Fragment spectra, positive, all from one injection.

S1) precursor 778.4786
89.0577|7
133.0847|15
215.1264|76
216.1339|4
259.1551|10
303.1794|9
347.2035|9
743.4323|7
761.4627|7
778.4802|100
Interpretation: Ion C35H72NO17+, likely [M+NH4]+ of C35H68O17; structure open. Eluted at 241 s.
Ranked candidates for C35H68O17 [M+NH4]+: O=C(O)CCCCCCCC(=O)OCCOCCOCCOCCOCCOCCOCCOCCOCCOCCOCCOCCOCCO (in silico) 22% | something else 78%

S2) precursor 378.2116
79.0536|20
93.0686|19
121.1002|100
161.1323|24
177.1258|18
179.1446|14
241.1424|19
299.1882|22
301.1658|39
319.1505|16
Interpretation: Ion C17H32NO8+, likely [M+NH4]+ of C17H28O8; structure open. Likely class: Carboxylic acids and derivatives. Eluted at 276 s.
Ranked candidates for C17H28O8 [M+NH4]+: [5-acetyloxy-3,3-bis(2-acetyloxyethyl)pentyl] acetate, CC(=O)OCCC(CCOC(C)=O)(CCOC(C)=O)CCOC(C)=O 14% | 4,6,8-triacetyloxynonan-2-yl acetate, CC(=O)OC(C)CC(CC(CC(C)OC(C)=O)OC(C)=O)OC(C)=O 11% | [(2R,3R,4R,5S)-3,4,5-triacetyloxynonan-2-yl] acetate, CCCCC(OC(C)=O)C(OC(C)=O)C(OC(C)=O)C(C)OC(C)=O 6% | CC(=O)OCC(CCCCCC(COC(C)=O)OC(C)=O)OC(C)=O (in silico) 3% | something else 66%

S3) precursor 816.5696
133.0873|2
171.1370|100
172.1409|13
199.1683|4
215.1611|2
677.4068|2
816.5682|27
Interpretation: Ion C40H82NO15+, likely [M+NH4]+ of C40H78O15; structure open. Eluted at 419 s.
Ranked candidates for C40H78O15 [M+NH4]+: CCCCCCCC(=O)OCCOCCOCCOCCOCCOCCOCCOCCOCCOCCOCCOCCOC(=O)CCCCCCC 43% | CCCCCCCCCC(=O)OCCOCCOCCOCCOCCOCCOCCOCCOCCOCCOCCOCCOC(=O)CCCCC 12% | CCCCC(CC)C(=O)OCCOCCOCCOCCOCCOCCOCCOCCOCCOCCOCCOCCOC(=O)C(CC)CCCC 11% | CCCCCCCC(=O)OCCOCCOCCOCCOCCOCCOCCOCCOCCOCCOCCOCCOC(=O)C(CC)CCCC 9% | something else 25%

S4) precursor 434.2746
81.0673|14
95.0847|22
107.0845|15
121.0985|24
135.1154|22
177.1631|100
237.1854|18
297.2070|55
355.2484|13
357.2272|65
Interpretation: Ion C21H40NO8+, likely [M+NH4]+ of C21H36O8; structure open. Likely class: Carboxylic acids and derivatives. Eluted at 342 s.
Ranked candidates for C21H36O8 [M+NH4]+: [7-acetyloxy-4,4-bis(3-acetyloxypropyl)heptyl] acetate, CC(=O)OCCCC(CCCOC(C)=O)(CCCOC(C)=O)CCCOC(C)=O 7% | [(2S,3S,4R)-2,3,4-triacetyloxytridecyl] acetate, CCCCCCCCCC(OC(C)=O)C(OC(C)=O)C(COC(C)=O)OC(C)=O 5% | something else 88%

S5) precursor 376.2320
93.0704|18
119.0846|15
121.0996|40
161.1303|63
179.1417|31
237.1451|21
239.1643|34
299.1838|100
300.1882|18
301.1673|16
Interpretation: Ion C18H34NO7+, likely [M+NH4]+ of C18H30O7; structure open. Eluted at 279 s.

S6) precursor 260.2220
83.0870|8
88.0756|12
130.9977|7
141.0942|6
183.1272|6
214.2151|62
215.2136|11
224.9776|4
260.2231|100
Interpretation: Ion formula C14H30NO3+; adduct and structure open. Eluted at 244 s.
Ranked candidates for C14H29NO3 [M+H]+: CCCCCCCCCCN(CCO)CC(=O)O (in silico) 6% | 2-(2-hydroxyethylamino)dodecanoic acid, CCCCCCCCCCC(NCCO)C(=O)O 5% | 2-(4-hydroxybutylamino)decanoic acid, CCCCCCCCC(NCCCCO)C(=O)O 4% | 2-(decylamino)-4-hydroxybutanoic acid, CCCCCCCCCCNC(CCO)C(=O)O 3% | something else 82%

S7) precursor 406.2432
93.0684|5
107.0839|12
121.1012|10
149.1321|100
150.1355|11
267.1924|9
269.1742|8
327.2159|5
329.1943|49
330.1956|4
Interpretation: Ion C19H36NO8+, likely [M+NH4]+ of C19H32O8; structure open. Likely class: Carboxylic acids and derivatives. Eluted at 315 s.

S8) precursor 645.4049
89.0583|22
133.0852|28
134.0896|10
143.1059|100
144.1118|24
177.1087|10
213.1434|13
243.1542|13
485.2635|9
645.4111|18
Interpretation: Ion formula C30H61O14+; adduct and structure open. Eluted at 264 s.
Ranked candidates for C30H60O14 [M+H]+: CCCCCC(=O)OCCOCCOCCOCCOCCOCCOCCOCCOCCOCCOCCOCCO 13% | something else 87%

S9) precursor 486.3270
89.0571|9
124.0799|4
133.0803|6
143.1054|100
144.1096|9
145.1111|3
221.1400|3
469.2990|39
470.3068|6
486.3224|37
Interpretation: Ion C22H48NO10+, likely [M+NH4]+ of C22H44O10; structure open. Eluted at 253 s.
Ranked candidates for C22H44O10 [M+NH4]+: CCCCCC(=O)OCCOCCOCCOCCOCCOCCOCCOCCO 45% | something else 55%

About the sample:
Acquired on: maXis
Study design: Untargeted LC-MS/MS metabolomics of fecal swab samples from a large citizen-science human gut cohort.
Run type: blank
Data set: AmericanGut3K dataset
Keywords: Fecal
